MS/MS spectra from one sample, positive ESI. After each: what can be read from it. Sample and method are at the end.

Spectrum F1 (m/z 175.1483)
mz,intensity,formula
81.070,2,C6H9+
83.086,3,C6H11+
88.022,1,
91.054,4,C7H7+
93.070,2,
95.086,2,C7H11+
105.070,11,C8H9+
107.086,3,C8H11+
111.044,3,
115.075,2,
119.049,2,
119.086,53,C9H11+
121.101,2,
133.101,45,C10H13+
145.101,2,
147.117,7,C11H15+
160.125,2,
173.133,2,
175.148,100,C13H19+ precursor
-> The ion is C13H19+. Confidence 1.00. RT = 2.9 min.
Candidates for C13H20O [M+H-H2O]+, with the chance of each: 2,5,5-trimethyl-1,3,6,7-tetrahydronaphthalen-2-ol, CC1(O)CC=C2C(=CCCC2(C)C)C1, p=0.12; CC1=CC2=CC(O)CC(C)(C)C2CC1 (in silico), p=0.03; none of these, p=0.85

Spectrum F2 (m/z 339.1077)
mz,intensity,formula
81.034,7,C5H5O+
85.029,2,
109.028,4,
117.033,5,C8H5O+
145.028,35,C9H5O2+
177.055,100,C10H9O3+
321.097,11,C16H17O7+
-> The ion is C16H19O8+. Class: Cinnamic acids and derivatives. Confidence 1.00. RT = 2.9 min

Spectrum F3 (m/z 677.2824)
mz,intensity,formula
136.076,11,C8H10NO+
138.091,15,C8H12NO+
166.086,24,C9H12NO2+
172.039,9,C10H6NO2+
190.050,18,C10H8NO3+
204.066,100,C11H10NO3+
243.114,10,
273.124,7,C15H17N2O3+
285.123,31,C16H17N2O3+
287.102,8,C15H15N2O4+
297.123,10,C17H17N2O3+
299.140,6,C17H19N2O3+
303.134,40,C16H19N2O4+
323.104,7,C18H15N2O4+
325.118,37,C18H17N2O4+
327.134,8,C18H19N2O4+
357.144,13,C19H21N2O5+
414.145,8,C24H20N3O4+
415.153,20,
420.157,7,
432.155,11,C24H22N3O5+
456.158,12,C28H24O6+•
462.165,21,C25H24N3O6+
474.166,46,C26H24N3O6+
506.191,11,C27H28N3O7+
585.232,10,C29H35N3O10+•
609.234,8,C34H33N4O7+
627.245,57,C34H35N4O8+
-> C35H41N4O10+; most likely C35H40N4O10 as [M+H]+. No structure assigned. Class: Tetrapyrroles and derivatives. Confidence 0.99. RT = 3.0 min

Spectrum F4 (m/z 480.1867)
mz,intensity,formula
81.034,23,C5H5O+
83.085,2,
85.029,63,C4H5O2+
87.008,28,C3H3O3+
91.055,8,C7H7+
92.957,2,
97.029,69,C5H5O2+
99.044,21,C5H7O2+
105.018,66,C3H5O4+
109.028,23,C6H5O2+
111.044,4,C6H7O2+
115.040,2,
127.039,100,C6H7O3+
137.132,2,
145.050,47,C6H9O4+
159.029,20,C6H7O5+
163.038,3,
167.086,10,C13H11+
179.143,3,
189.041,2,
197.096,19,C14H13O+
197.153,4,
231.050,26,C9H11O7+
325.119,3,
427.136,10,
447.348,3,
478.239,2,
480.193,3,
-> C23H30NO10+; most likely C23H26O10 as [M+NH4]+. No structure assigned. Confidence 0.97. RT = 3.1 min.
Candidates for C23H26O10 [M+NH4]+, with the chance of each: O=C(O)CC(=O)OCC1OC(OC(c2ccccc2)C(O)c2ccccc2)C(O)C(O)C1O (in silico), p=0.16; none of these, p=0.84

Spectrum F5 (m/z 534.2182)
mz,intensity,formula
99.044,3,
105.070,24,C8H9+
121.065,5,C8H9O+
125.060,3,
131.086,3,
133.065,12,C9H9O+
133.101,6,C10H13+
143.070,3,
143.086,2,
145.101,53,C11H13+
159.080,4,C11H11O+
159.117,19,C12H15+
161.096,9,C11H13O+
169.101,5,C13H13+
173.096,44,C12H13O+
187.112,36,C13H15O+
189.127,5,C13H17O+
191.107,2,
197.096,10,C14H13O+
205.123,79,C13H17O2+
215.107,100,C14H15O2+
233.117,41,C14H17O3+
251.128,4,
319.117,4,
337.128,9,C17H21O7+
355.139,5,C17H23O8+
481.169,2,
499.181,8,C23H31O12+
-> C23H36NO13+; most likely C23H32O13 as [M+NH4]+. No structure assigned. Confidence 0.99. RT = 3.1 min

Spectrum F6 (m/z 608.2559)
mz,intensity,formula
99.044,3,
105.070,21,C8H9+
121.065,6,C8H9O+
125.060,3,
131.085,4,
133.064,11,C9H9O+
133.101,6,C10H13+
143.070,2,
145.101,44,C11H13+
159.081,3,
159.117,20,C12H15+
161.096,7,C11H13O+
163.039,9,C9H7O3+
169.102,2,
173.096,41,C12H13O+
177.055,3,
187.112,33,C13H15O+
189.128,6,C13H17O+
197.097,9,C14H13O+
205.122,84,C13H17O2+
207.065,5,C11H11O4+
215.107,100,C14H15O2+
233.117,41,C14H17O3+
251.128,2,
319.117,3,
337.128,11,C17H21O7+
355.138,7,C17H23O8+
499.181,12,C23H31O12+
-> Best ion formula, uncertain: C26H42NO15+. Confidence 0.68. RT = 3.1 min

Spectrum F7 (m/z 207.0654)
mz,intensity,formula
91.054,31,C7H7+
105.034,2,
119.049,70,C8H7O+
147.044,65,C9H7O2+
157.040,3,
175.039,100,C10H7O3+
179.070,5,C10H11O3+
192.042,7,
207.065,37,C11H11O4+ precursor
-> The ion is C11H11O4+. Class: Cinnamic acids and derivatives. Possibly formed in the source. Confidence 1.00. RT = 3.2 min

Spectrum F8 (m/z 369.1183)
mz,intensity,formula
81.034,10,C5H5O+
85.028,3,
91.054,5,C7H7+
109.029,5,C6H5O2+
119.049,14,C8H7O+
147.044,17,C9H7O2+
175.039,58,C10H7O3+
207.065,100,C11H11O4+
351.108,17,C17H19O8+
-> The ion is C17H21O9+. Class: Cinnamic acids and derivatives. Confidence 1.00. RT = 3.2 min

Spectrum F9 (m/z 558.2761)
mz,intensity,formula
81.034,6,C5H5O+
85.029,77,C4H5O2+
87.008,23,C3H3O3+
97.028,30,C5H5O2+
98.984,7,
99.044,8,C5H7O2+
105.018,75,C3H5O4+
109.028,42,C6H5O2+
127.039,100,C6H7O3+
145.049,28,C6H9O4+
159.029,5,C6H7O5+
163.039,43,C9H7O3+
213.039,5,C9H9O6+
231.050,34,C9H11O7+
-> C23H44NO14+; most likely C23H40O14 as [M+NH4]+. No structure assigned. Confidence 0.97. RT = 3.2 min

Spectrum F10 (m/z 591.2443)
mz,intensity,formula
91.054,3,
119.049,7,C8H7O+
147.044,10,C9H7O2+
175.039,39,C10H7O3+
207.065,100,C11H11O4+
351.108,6,C17H19O8+
369.119,3,
-> The ion is C30H39O12+. Confidence 1.00. RT = 3.3 min

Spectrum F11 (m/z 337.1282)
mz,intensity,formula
91.054,4,C7H7+
93.070,16,C7H9+
95.049,5,C6H7O+
97.065,5,C6H9O+
105.070,38,C8H9+
107.049,17,C7H7O+
117.070,5,C9H9+
121.065,66,C8H9O+
125.060,6,C7H9O2+
131.086,11,C10H11+
133.064,24,C9H9O+
143.086,5,C11H11+
145.065,18,C10H9O+
145.101,63,C11H13+
155.085,11,C12H11+
158.073,16,C11H10O+•
159.081,26,C11H11O+
159.117,30,C12H15+
169.101,15,C13H13+
172.088,6,
173.096,100,C12H13O+
179.086,12,C14H11+
182.073,6,
187.112,72,C13H15O+
197.096,33,C14H13O+
205.123,6,C13H17O2+
215.107,73,C14H15O2+
233.117,20,C14H17O3+
-> The ion is C17H21O7+. Confidence 1.00. RT = 3.4 min

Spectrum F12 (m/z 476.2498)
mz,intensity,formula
81.070,10,C6H9+
85.028,4,
93.070,12,C7H9+
95.086,12,C7H11+
105.070,17,C8H9+
107.086,16,C8H11+
109.101,3,
119.086,40,C9H11+
123.117,3,
127.039,3,
133.101,31,C10H13+
135.117,50,C10H15+
147.117,3,
175.148,100,C13H19+
193.159,23,C13H21O+
-> C22H38NO10+; most likely C22H34O10 as [M+NH4]+. No structure assigned. Class: Prenol lipids. Confidence 0.97. RT = 3.4 min

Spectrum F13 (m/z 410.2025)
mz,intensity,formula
81.034,17,C5H5O+
85.029,88,C4H5O2+
87.008,29,C3H3O3+
97.028,61,C5H5O2+
99.044,21,C5H7O2+
105.018,59,C3H5O4+
108.044,15,
109.028,41,C6H5O2+
117.018,2,
126.055,7,
127.039,100,C6H7O3+
129.018,5,C5H5O4+
145.050,45,C6H9O4+
147.029,5,C5H7O5+
159.029,35,C6H7O5+
213.040,5,C9H9O6+
230.066,3,
231.050,19,
248.076,5,C9H14NO7+
-> C17H32NO10+; most likely C17H28O10 as [M+NH4]+. No structure assigned. Confidence 0.91. RT = 3.4 min.
Candidates for C17H28O10 [M+NH4]+, with the chance of each: CCCCCCCC(=O)OC1OC(COC(=O)CC(=O)O)C(O)C(O)C1O (in silico), p=0.19; none of these, p=0.81

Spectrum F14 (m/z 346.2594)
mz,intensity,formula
81.070,24,C6H9+
83.086,9,C6H11+
91.055,6,C7H7+
93.070,23,C7H9+
95.086,20,C7H11+
97.101,14,C7H13+
105.070,15,C8H9+
107.085,28,C8H11+
109.101,37,C8H13+
119.085,20,C9H11+
121.102,8,C9H13+
125.096,18,C8H13O+
133.101,22,C10H13+
135.117,6,C10H15+
137.096,6,C9H13O+
147.117,7,C11H15+
149.096,7,C10H13O+
149.133,19,C11H17+
155.107,39,C9H15O2+
159.117,14,C12H15+
173.117,100,C9H17O3+
177.128,5,C12H17O+
189.112,16,C9H17O4+
195.138,38,
213.149,14,C12H21O3+
239.180,5,
275.200,66,C18H27O2+
293.210,12,
-> C18H36NO5+; most likely C18H32O5 as [M+NH4]+. No structure assigned. Class: Fatty Acyls. Confidence 0.98. RT = 3.6 min

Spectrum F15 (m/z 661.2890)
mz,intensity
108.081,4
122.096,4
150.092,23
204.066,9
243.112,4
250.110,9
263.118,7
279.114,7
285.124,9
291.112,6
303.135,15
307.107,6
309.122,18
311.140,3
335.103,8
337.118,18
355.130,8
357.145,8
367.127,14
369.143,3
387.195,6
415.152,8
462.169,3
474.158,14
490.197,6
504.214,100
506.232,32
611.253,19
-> No annotation. RT = 3.6 min

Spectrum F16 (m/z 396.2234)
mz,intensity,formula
81.034,13,C5H5O+
85.029,90,C4H5O2+
87.008,31,C3H3O3+
97.029,39,C5H5O2+
99.044,16,C5H7O2+
105.018,80,C3H5O4+
108.044,2,
109.029,30,C6H5O2+
127.039,100,C6H7O3+
145.050,35,C6H9O4+
159.029,16,C6H7O5+
189.039,6,C7H9O6+
213.039,4,C9H9O6+
231.050,29,
249.061,6,
-> C17H34NO9+; most likely C17H30O9 as [M+NH4]+. No structure assigned. Class: Fatty Acyls. Confidence 1.00. RT = 3.6 min.
Candidates for C17H30O9 [M+NH4]+, with the chance of each: CCCCCCCCOC1OC(COC(=O)CC(=O)O)C(O)C(O)C1O (in silico), p=0.17; none of these, p=0.83

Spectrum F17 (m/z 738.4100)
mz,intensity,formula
95.049,22,C6H7O+
97.065,16,C6H9O+
107.086,5,C8H11+
111.081,13,C7H11O+
123.080,6,C8H11O+
133.101,5,C10H13+
137.096,6,C9H13O+
139.075,6,C8H11O2+
145.101,9,C11H13+
147.117,9,C11H15+
151.112,6,C10H15O+
159.117,8,C12H15+
161.096,18,C11H13O+
161.133,6,C12H17+
171.117,6,C13H15+
175.112,7,C12H15O+
187.112,8,C13H15O+
189.127,13,C13H17O+
215.107,7,
231.101,6,C14H15O3+
241.159,7,C17H21O+
265.195,6,C20H25+
325.216,7,C22H29O2+
421.274,9,C28H37O3+
445.274,7,
463.284,39,
481.295,100,C30H41O5+
499.305,17,
-> C38H56O13, [M+NH4]+: Cucurbitacin B 2-O-beta-D-glucoside or an isomer (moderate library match). CC(=O)OC(C)(C)C=CC(=O)C(C)(O)C1C(O)CC2(C)C3CC=C4C(CC(OC5OC(CO)C(O)C(O)C5O)C(=O)C4(C)C)C3(C)C(=O)CC12C. Compound class: Steroids and steroid derivatives. RT = 3.7 min

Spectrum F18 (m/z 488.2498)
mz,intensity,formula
81.034,15,C5H5O+
85.029,100,C4H5O2+
87.008,31,C3H3O3+
97.029,39,C5H5O2+
99.044,19,C5H7O2+
105.018,53,C3H5O4+
108.044,10,
109.028,40,C6H5O2+
126.055,6,
127.039,88,C6H7O3+
129.018,2,
145.050,38,C6H9O4+
147.029,2,
159.029,30,C6H7O5+
167.107,9,C10H15O2+
191.105,2,
213.040,3,
231.050,21,C9H11O7+
248.076,6,C9H14NO7+
249.060,2,
-> C23H38NO10+; most likely C23H34O10 as [M+NH4]+. No structure assigned. Confidence 0.90. RT = 3.8 min.
Candidates for C23H34O10 [M+NH4]+, with the chance of each: CC(C)(C)c1cc(OC2OC(COC(=O)CC(=O)O)C(O)C(O)C2O)cc(C(C)(C)C)c1O (in silico), p=0.10; none of these, p=0.90

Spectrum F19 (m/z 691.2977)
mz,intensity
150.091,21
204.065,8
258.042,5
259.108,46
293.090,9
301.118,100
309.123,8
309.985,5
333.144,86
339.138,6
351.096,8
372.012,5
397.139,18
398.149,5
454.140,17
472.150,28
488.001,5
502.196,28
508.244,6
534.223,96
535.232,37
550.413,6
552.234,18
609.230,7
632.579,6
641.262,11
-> No confident match or formula. RT = 3.9 min

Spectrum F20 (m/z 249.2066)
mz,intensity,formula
85.029,8,C4H5O2+
88.956,6,
97.101,9,C7H13+
108.852,6,
109.028,6,
115.112,100,C7H15O+
117.091,55,C6H13O2+
161.097,25,
173.154,57,C10H21O2+
-> C13H29O4+; most likely C13H28O4 as [M+H]+. No structure assigned. Class: Organooxygen compounds. Confidence 0.97. RT = 3.9 min.
Candidates for C13H28O4 [M+H]+, with the chance of each: Tri(propylene glycol) butyl ether, CCCCOCC(C)OCC(C)OCC(C)O, p=0.30; 2-[2-(2-butoxypropoxy)propoxy]propan-1-ol, CCCCOC(C)COC(C)COC(C)CO, p=0.08; 1-[1-(2-butoxypropoxy)propan-2-yloxy]propan-2-ol, CCCCOC(C)COCC(C)OCC(C)O, p=0.04; none of these, p=0.58

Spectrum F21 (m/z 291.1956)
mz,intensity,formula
81.070,8,C6H9+
83.086,8,C6H11+
93.070,8,C7H9+
95.085,13,C7H11+
97.065,7,C6H9O+
107.049,17,C7H7O+
107.085,13,C8H11+
109.065,8,C7H9O+
109.101,7,C8H13+
111.080,37,C7H11O+
119.085,8,C9H11+
121.101,9,C9H13+
123.081,18,C8H11O+
131.085,8,C10H11+
135.081,7,C9H11O+
147.117,7,C11H15+
149.096,8,C10H13O+
151.075,100,C9H11O2+
155.107,7,C9H15O2+
173.132,13,C13H17+
175.112,7,C12H15O+
189.128,34,C13H17O+
191.143,31,C13H19O+
197.117,15,C11H17O3+
207.138,76,C13H19O2+
215.144,9,C15H19O+
233.154,100,C15H21O2+
291.195,53,C18H27O3+ precursor
-> The ion is C18H27O3+. Confidence 0.99. RT = 4.1 min

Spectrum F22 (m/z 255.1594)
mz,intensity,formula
95.086,5,C7H11+
109.101,16,C8H13+
111.081,3,
125.096,4,C8H13O+
135.080,3,
137.096,6,C9H13O+
139.075,11,C8H11O2+
149.133,12,C11H17+
151.148,11,C11H19+
153.091,2,
167.143,9,C11H19O+
191.143,3,
193.159,3,
195.138,100,C12H19O2+
255.159,9,C14H23O4+ precursor
-> The ion is C14H23O4+. Confidence 0.99. RT = 4.1 min

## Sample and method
Organism: Cucumis melo
Instrument: Q Exactive
Treatment: Pseudomonas 1606
Material: leaf 4
Data set: bacterized plants
Tags: Bacterized plants
